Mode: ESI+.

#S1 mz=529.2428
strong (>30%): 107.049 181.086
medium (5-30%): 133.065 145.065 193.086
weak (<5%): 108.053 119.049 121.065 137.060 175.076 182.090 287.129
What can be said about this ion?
Best formula C29H36O9 as [M+H]+; not identified further. tR 10.4 min. Energy setting: 30.
Fragment ions: 107.049 C7H7O+; 133.065 C9H9O+; 145.065 C10H9O+; 181.086 C10H13O3+; 193.086 C11H13O3+

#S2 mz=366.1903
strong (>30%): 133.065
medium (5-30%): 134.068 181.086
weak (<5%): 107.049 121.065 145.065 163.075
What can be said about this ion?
Likely formula C19H24O6 ([M+NH4]+, ion C19H28NO6+). tR 10.3 min. Energy setting: 30.
Fragment ions: 133.065 C9H9O+; 145.065 C10H9O+; 163.075 C10H11O2+; 181.086 C10H13O3+
Possible structures for C19H24O6 [M+NH4]+ (probability): Bisphenol F Bis(2,3-dihydroxypropyl) Ether, OCC(O)COc1ccc(Cc2ccc(OCC(O)CO)cc2)cc1 (0.47); OC(COCOCC(O)COc1ccccc1)COc1ccccc1 (0.14); OCC(O)COc1ccccc1Cc1ccccc1OCC(O)CO (0.04); none of these (0.35)

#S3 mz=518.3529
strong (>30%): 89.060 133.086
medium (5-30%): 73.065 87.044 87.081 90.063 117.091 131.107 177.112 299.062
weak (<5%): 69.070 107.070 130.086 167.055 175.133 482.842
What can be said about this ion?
Likely formula C23H48O11 ([M+NH4]+, ion C23H52NO11+). tR 10.4 min. Energy setting: 30.
Fragment ions: 73.065 C4H9O+; 87.044 C4H7O2+; 87.081 C5H11O+; 89.060 C4H9O2+; 117.091 C6H13O2+; 131.107 C7H15O2+; 133.086 C6H13O3+; 177.112 C8H17O4+
Possible structures for C23H48O11 [M+NH4]+ (probability): CCCOCCOCCOCCOCCOCCOCCOCCOCCOCCOCCO (0.22); CC(C)OCCOCCOCCOCCOCCOCCOCCOCCOCCOCCO (0.18); none of these (0.60)

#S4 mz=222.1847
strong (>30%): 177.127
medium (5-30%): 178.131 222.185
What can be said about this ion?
Composition C14H24NO+; not identified further. tR 10.4 min. Energy setting: 30.
Fragment ions: 177.127 C12H17O+; 222.185 precursor

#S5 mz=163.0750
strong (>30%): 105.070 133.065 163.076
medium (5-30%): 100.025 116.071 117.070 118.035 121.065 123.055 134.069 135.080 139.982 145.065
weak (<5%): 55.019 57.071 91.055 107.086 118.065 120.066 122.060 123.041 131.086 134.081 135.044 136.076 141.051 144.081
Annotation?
Composition C10H11O2+; not identified further. tR 10.4 min. Energy setting: 30.
Fragment ions: 105.070 C8H9+; 117.070 C9H9+; 121.065 C8H9O+; 133.065 C9H9O+; 135.080 C9H11O+; 145.065 C10H9O+; 163.076 precursor

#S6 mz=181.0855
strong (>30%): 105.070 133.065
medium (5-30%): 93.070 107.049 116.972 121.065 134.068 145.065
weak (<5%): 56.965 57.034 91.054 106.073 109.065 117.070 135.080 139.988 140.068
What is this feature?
Composition C10H13O3+; not identified further. Co-elutes with S1, which gives this ion as a fragment: possibly formed in the source. tR 10.4 min. Energy setting: 30.
Fragment ions: 93.070 C7H9+; 105.070 C8H9+; 107.049 C7H7O+; 121.065 C8H9O+; 133.065 C9H9O+; 145.065 C10H9O+

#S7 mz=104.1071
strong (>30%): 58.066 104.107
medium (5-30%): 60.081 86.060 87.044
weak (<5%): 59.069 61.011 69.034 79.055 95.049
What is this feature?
Best structure, with high confidence: Choline, C[N+](C)(C)CCO (C5H14NO, [M]+). tR 10.3 min. Energy setting: 30.
Fragment ions: 58.066 C3H8N+ dimethyliminium; 60.081 C3H10N+ protonated trimethylamine; 104.107 precursor
Possible structures for C5H14NO [M]+ (probability): Choline, C[N+](C)(C)CCO (0.94); none of these (0.06)

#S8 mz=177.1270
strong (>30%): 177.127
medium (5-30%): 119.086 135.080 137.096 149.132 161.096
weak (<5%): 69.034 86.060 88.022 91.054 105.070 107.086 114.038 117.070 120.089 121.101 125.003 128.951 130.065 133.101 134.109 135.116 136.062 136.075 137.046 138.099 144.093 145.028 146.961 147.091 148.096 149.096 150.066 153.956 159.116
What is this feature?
Composition C12H17O+; not identified further. tR 10.4 min. Energy setting: 30.
Fragment ions: 91.054 C7H7+; 105.070 C8H9+; 107.086 C8H11+; 119.086 C9H11+; 121.101 C9H13+; 133.101 C10H13+; 135.080 C9H11O+; 137.096 C9H13O+; 149.096 C10H13O+; 149.132 C11H17+; 159.116 C12H15+; 161.096 C11H13O+; 177.127 precursor

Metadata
Organism: Mus musculus
MS platform: Thermo Q Exactive Orbitrap
Method: positive mode
Treatment: unilateral ischemia-reperfusion (UIR)
Time: day 21 after surgery
Material: kidney
Strain: C57BL/6
Run details: surgery: UIR
Title: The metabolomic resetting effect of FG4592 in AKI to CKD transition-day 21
